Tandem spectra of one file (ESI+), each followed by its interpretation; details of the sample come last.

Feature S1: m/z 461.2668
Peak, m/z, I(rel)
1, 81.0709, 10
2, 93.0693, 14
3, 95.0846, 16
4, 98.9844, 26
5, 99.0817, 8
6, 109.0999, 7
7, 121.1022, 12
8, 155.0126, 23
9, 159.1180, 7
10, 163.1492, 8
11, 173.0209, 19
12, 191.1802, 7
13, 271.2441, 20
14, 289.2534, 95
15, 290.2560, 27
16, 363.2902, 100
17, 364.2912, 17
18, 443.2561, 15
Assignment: Likely formula C23H41O7P ([M+H]+, ion C23H42O7P+). Class: Glycerophospholipids. Retention 8.6 min.
Peaks: 81.0709: C6H9+; 98.9844: H4O4P+; 99.0817: C6H11O+; 121.1022: C9H13+; 159.1180: C12H15+; 163.1492: C12H19+; 191.1802: C14H23+; 271.2441: C20H31+; 289.2534: C20H33O+; 363.2902: C23H39O3+; 443.2561: C23H40O6P+

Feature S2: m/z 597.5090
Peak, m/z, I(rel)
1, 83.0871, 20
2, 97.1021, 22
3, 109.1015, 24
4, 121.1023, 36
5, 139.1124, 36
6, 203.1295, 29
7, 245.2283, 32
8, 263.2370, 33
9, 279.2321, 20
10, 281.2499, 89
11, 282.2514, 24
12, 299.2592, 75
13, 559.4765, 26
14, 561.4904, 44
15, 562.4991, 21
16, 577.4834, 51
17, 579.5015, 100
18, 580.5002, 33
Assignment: Tentative composition C36H69O6+. Retention 12.0 min.
Peaks: 97.1021: C7H13+; 109.1015: C8H13+; 121.1023: C9H13+; 139.1124: C9H15O+; 203.1295: C10H19O4+; 245.2283: C18H29+; 263.2370: C18H31O+; 279.2321: C18H31O2+; 281.2499: C18H33O2+; 299.2592: C18H35O3+; 561.4904: C36H65O4+; 562.4991: C36H66O4+•; 579.5015: C36H67O5+

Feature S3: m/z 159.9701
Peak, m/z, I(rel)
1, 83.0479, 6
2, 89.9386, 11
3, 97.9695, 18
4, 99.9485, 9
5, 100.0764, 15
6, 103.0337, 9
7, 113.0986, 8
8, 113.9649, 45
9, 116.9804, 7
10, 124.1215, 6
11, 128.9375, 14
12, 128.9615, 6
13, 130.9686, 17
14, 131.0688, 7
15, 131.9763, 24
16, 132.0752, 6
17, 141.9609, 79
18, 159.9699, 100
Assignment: Composition C4H2NO4S+; not identified further. Retention 1.8 min.
Peaks: 97.9695: C3NOS+; 113.9649: C3NO2S+; 130.9686: C3HNO3S+•; 131.9763: C3H2NO3S+; 141.9609: C4NO3S+; 159.9699: C4H2NO4S+ (precursor)

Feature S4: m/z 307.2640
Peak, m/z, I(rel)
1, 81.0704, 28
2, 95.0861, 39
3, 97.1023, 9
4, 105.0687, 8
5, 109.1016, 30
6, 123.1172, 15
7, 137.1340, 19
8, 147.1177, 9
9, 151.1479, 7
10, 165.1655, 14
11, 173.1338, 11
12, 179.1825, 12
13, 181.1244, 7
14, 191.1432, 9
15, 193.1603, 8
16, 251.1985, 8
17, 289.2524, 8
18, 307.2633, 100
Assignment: Composition C20H35O2+; not identified further. Retention 10.4 min.
Peaks: 81.0704: C6H9+; 95.0861: C7H11+; 97.1023: C7H13+; 109.1016: C8H13+; 123.1172: C9H15+; 137.1340: C10H17+; 147.1177: C11H15+; 165.1655: C12H21+; 191.1432: C13H19O+; 193.1603: C13H21O+; 307.2633: C20H35O2+ (precursor)

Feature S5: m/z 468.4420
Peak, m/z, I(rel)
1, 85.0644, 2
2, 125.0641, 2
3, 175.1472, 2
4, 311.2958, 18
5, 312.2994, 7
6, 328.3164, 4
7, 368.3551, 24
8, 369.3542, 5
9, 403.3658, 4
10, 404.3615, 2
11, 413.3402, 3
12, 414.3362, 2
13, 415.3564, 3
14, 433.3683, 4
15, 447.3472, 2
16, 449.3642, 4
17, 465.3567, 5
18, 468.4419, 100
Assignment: Composition C29H58NO3+; not identified further. Retention 9.6 min.
Peaks: 85.0644: C5H9O+; 311.2958: C20H39O2+; 368.3551: C23H46NO2+; 369.3542: C27H45+; 468.4419: C29H58NO3+ (precursor)
Possible structures for C29H57NO3 [M+H]+ (probability): CCCCCCCCCCCCCCCCCC(=O)OCCN1C(C)(C)CC(O)CC1(C)C (0.10); not listed (0.90)

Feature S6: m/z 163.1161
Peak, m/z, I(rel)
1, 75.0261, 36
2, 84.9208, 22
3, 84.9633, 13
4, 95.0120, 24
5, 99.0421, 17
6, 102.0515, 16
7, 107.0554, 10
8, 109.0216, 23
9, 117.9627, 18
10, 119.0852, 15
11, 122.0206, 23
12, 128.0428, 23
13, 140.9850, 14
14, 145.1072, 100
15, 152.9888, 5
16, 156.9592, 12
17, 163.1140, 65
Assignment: Not annotated. Retention 4.6 min.

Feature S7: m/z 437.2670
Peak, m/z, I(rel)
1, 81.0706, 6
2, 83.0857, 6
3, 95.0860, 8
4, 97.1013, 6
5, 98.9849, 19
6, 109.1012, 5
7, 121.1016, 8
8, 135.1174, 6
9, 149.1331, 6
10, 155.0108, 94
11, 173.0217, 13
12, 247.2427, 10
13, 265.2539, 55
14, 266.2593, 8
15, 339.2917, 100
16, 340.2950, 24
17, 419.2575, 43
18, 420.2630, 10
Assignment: Tentative: LPA 18:1 (C21H41O7P, [M+H]+). Belongs to lysophosphatidic acid. Retention 8.9 min.
Peaks: 81.0706: C6H9+; 83.0857: C6H11+; 95.0860: C7H11+; 97.1013: C7H13+; 98.9849: H4O4P+; 109.1012: C8H13+; 121.1016: C9H13+; 135.1174: C10H15+; 149.1331: C11H17+; 155.0108: C3H8O5P+; 173.0217: C3H10O6P+; 247.2427: C18H31+; 265.2539: C18H33O+; 339.2917: C21H39O3+

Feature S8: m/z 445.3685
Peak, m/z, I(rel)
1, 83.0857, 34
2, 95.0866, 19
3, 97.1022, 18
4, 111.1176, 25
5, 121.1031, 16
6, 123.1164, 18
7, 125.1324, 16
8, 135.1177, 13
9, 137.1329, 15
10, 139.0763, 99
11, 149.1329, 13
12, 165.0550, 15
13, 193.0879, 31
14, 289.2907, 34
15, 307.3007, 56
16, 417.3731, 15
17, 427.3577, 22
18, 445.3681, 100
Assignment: Composition C29H49O3+; not identified further. Retention 13.0 min.
Peaks: 83.0857: C6H11+; 95.0866: C7H11+; 97.1022: C7H13+; 111.1176: C8H15+; 125.1324: C9H17+; 135.1177: C10H15+; 137.1329: C10H17+; 139.0763: C8H11O2+; 149.1329: C11H17+; 165.0550: C9H9O3+; 193.0879: C11H13O3+; 289.2907: C21H37+; 307.3007: C21H39O+; 417.3731: C28H49O2+; 427.3577: C29H47O2+; 445.3681: C29H49O3+ (precursor)

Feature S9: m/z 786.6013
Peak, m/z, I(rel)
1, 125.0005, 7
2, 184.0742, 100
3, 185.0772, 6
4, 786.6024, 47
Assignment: Composition C44H85NO8P+; not identified further. Class: Glycerophospholipids. Retention 13.9 min.
Peaks: 125.0005: C2H6O4P+; 184.0742: C5H15NO4P+; 786.6024: C44H85NO8P+ (precursor)

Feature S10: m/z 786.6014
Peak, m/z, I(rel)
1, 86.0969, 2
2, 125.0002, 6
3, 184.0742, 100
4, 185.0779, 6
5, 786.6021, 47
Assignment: Composition C44H85NO8P+; not identified further. Class: Glycerophospholipids. Retention 13.4 min.
Peaks: 125.0002: C2H6O4P+; 184.0742: C5H15NO4P+; 786.6021: C44H85NO8P+ (precursor)

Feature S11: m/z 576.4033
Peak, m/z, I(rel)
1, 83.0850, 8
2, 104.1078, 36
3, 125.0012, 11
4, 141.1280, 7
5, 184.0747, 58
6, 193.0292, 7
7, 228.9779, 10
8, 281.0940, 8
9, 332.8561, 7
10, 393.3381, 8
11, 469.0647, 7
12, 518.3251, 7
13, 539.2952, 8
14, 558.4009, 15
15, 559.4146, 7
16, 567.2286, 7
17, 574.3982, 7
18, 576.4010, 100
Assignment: Level 3: LPC 22:2 | C30H58NO7P | [M+H]+. Retention 9.1 min.
Peaks: 104.1078: C5H14NO+; 125.0012: C2H6O4P+; 141.1280: C9H17O+; 184.0747: C5H15NO4P+; 281.0940: C14H18O4P+; 393.3381: C25H45O3+; 518.3251: C26H49NO7P+; 576.4010: C30H59NO7P+ (precursor)

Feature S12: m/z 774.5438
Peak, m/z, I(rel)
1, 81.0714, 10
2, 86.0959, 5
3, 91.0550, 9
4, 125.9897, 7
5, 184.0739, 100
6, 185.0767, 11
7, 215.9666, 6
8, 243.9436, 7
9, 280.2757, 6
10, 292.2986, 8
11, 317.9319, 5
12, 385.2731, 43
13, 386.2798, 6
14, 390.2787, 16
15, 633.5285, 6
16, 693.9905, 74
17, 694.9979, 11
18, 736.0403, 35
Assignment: Composition C45H77NO7P+; not identified further. Class: Glycerophospholipids. Retention 13.7 min.
Peaks: 86.0959: C5H12N+; 91.0550: C7H7+; 184.0739: C5H15NO4P+; 385.2731: C18H42O6P+; 390.2787: C20H41NO4P+; 633.5285: C43H69O3+

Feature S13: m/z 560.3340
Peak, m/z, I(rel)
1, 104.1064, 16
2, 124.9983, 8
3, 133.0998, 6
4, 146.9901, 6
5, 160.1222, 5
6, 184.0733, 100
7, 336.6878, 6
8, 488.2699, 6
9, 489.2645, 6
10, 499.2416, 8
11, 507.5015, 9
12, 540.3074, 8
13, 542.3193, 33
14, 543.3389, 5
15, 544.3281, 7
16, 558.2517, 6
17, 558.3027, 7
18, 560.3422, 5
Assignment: Composition C28H51NO8P+; not identified further. Class: Glycerophospholipids. Retention 6.2 min.
Peaks: 184.0733: C9H12O4+•; 489.2645: C24H42O8P+; 560.3422: C28H51NO8P+ (precursor)

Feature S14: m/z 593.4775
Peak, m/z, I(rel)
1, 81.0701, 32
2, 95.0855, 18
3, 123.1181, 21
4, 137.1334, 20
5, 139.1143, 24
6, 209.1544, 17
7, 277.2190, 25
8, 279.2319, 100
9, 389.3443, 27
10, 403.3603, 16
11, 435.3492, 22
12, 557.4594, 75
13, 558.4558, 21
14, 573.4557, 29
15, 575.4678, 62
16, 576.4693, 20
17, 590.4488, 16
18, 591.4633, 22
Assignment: Composition C36H65O6+; not identified further. Retention 10.9 min.
Peaks: 81.0701: C6H9+; 95.0855: C7H11+; 123.1181: C9H15+; 137.1334: C10H17+; 209.1544: C13H21O2+; 277.2190: C18H29O2+; 279.2319: C18H31O2+; 389.3443: C26H45O2+; 403.3603: C27H47O2+; 435.3492: C27H47O4+; 557.4594: C36H61O4+; 575.4678: C36H63O5+

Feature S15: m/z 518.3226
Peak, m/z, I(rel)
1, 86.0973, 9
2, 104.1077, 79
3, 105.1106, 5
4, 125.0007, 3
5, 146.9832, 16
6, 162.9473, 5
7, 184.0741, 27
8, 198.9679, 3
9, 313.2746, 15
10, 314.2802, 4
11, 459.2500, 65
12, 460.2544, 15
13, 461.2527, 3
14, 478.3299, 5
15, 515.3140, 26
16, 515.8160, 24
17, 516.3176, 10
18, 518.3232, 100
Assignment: Tentative: LPC 16:0 (C24H50NO7P, [M+Na]+). (lysophosphatidylcholine). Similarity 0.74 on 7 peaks. Retention 7.8 min.
Peaks: 86.0973: C5H12N+; 104.1077: C5H14NO+; 146.9832: C2H5NaO4P+; 313.2746: C19H37O3+; 459.2500: C21H41NaO7P+; 518.3232: C24H50NNaO7P+ (precursor)

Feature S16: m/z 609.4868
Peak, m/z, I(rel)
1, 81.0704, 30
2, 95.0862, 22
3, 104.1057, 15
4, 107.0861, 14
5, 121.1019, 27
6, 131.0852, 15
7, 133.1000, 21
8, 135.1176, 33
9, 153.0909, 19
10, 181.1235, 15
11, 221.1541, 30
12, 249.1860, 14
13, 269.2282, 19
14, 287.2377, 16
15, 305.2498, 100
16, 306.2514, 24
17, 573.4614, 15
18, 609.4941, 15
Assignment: Composition C40H65O4+; not identified further. Retention 10.0 min.
Peaks: 81.0704: C6H9+; 95.0862: C7H11+; 107.0861: C8H11+; 121.1019: C9H13+; 135.1176: C10H15+; 153.0909: C9H13O2+; 181.1235: C11H17O2+; 221.1541: C14H21O2+; 249.1860: C16H25O2+; 269.2282: C20H29+; 287.2377: C20H31O+; 305.2498: C20H33O2+; 609.4941: C40H65O4+ (precursor)

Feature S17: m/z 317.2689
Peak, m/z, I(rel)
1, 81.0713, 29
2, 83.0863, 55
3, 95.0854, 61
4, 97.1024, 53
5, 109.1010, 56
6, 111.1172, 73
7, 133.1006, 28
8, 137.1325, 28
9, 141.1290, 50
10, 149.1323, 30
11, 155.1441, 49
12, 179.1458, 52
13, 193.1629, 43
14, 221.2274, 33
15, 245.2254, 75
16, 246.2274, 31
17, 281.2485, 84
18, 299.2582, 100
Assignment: Composition C18H37O4+; not identified further. Class: Fatty Acyls. Retention 12.1 min.
Peaks: 81.0713: C6H9+; 83.0863: C6H11+; 95.0854: C7H11+; 97.1024: C7H13+; 109.1010: C8H13+; 111.1172: C8H15+; 137.1325: C10H17+; 141.1290: C9H17O+; 155.1441: C10H19O+; 221.2274: C16H29+; 281.2485: C18H33O2+; 299.2582: C18H35O3+

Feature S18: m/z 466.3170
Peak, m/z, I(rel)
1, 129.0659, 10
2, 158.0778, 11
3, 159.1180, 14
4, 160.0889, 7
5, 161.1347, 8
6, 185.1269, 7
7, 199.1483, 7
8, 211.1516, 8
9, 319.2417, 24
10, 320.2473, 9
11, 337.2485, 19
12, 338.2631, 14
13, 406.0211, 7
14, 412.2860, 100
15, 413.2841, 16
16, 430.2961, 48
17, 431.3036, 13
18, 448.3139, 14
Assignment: Composition C26H44NO6+; not identified further. Class: Steroids and steroid derivatives. Retention 4.9 min.
Peaks: 159.1180: C12H15+; 199.1483: C15H19+; 338.2631: C24H34O+•; 412.2860: C26H38NO3+; 430.2961: C26H40NO4+; 431.3036: C26H41NO4+•
Possible structures for C26H43NO6 [M+H]+ (probability): glycohyocholic acid, CC(CCC(=O)NCC(=O)O)C1CCC2C3C(O)C(O)C4CC(O)CCC4(C)C3CCC12C (0.15); CC(CCC(=O)NCC(=O)O)C1CCC2C3(O)CCC4CC(O)CCC4(C)C3CC(O)C12C (0.05); not listed (0.80)

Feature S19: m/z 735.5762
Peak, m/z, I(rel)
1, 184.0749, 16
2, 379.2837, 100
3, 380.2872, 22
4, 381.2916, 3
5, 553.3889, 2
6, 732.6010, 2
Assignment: Composition C42H80NaO8+; not identified further. Class: Glycerolipids. Retention 10.1 min.
Peaks: 184.0749: C9H12O4+•; 379.2837: C21H40NaO4+

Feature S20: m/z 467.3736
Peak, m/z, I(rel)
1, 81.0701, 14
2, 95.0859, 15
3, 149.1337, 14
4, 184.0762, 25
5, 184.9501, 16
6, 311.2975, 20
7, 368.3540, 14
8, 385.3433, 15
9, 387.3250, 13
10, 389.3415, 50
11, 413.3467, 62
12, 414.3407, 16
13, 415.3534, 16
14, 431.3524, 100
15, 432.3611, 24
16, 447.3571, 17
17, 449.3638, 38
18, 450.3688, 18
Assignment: Composition C28H51O5+; not identified further. Retention 9.8 min.
Peaks: 81.0701: C6H9+; 95.0859: C7H11+; 149.1337: C11H17+; 311.2975: C20H39O2+; 389.3415: C26H45O2+; 431.3524: C28H47O3+; 432.3611: C28H48O3+•; 449.3638: C28H49O4+

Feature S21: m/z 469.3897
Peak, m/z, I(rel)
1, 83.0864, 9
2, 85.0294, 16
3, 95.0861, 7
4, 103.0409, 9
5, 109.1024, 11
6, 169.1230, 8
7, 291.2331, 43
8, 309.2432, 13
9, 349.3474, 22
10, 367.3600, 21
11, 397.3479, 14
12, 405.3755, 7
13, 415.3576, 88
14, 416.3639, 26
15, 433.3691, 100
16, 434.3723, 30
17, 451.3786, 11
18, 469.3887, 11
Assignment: Tentative composition C28H53O5+. Retention 10.6 min.
Peaks: 83.0864: C6H11+; 85.0294: C4H5O2+; 95.0861: C7H11+; 109.1024: C8H13+; 169.1230: C10H17O2+; 309.2432: C19H33O3+; 349.3474: C24H45O+; 367.3600: C24H47O2+; 397.3479: C28H45O+; 405.3755: C27H49O2+; 415.3576: C28H47O2+; 433.3691: C28H49O3+; 451.3786: C28H51O4+; 469.3887: C28H53O5+ (precursor)

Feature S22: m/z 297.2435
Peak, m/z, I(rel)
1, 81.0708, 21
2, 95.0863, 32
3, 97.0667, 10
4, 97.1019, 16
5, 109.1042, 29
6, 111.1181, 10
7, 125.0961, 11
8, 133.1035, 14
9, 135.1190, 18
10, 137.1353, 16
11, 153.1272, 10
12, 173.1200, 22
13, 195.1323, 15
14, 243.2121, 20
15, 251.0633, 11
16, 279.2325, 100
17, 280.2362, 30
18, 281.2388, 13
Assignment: Composition C18H33O3+; not identified further. Retention 11.6 min.
Peaks: 81.0708: C6H9+; 95.0863: C7H11+; 97.1019: C7H13+; 111.1181: C8H15+; 125.0961: C8H13O+; 243.2121: C18H27+; 279.2325: C18H31O2+

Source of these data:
Source: Homo sapiens
Instrument: maXis 4G
Preparation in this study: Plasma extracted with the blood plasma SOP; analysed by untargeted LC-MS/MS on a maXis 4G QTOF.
Material: blood plasma
Clinical group: healthy
Study: Nobel twin study blood plasma
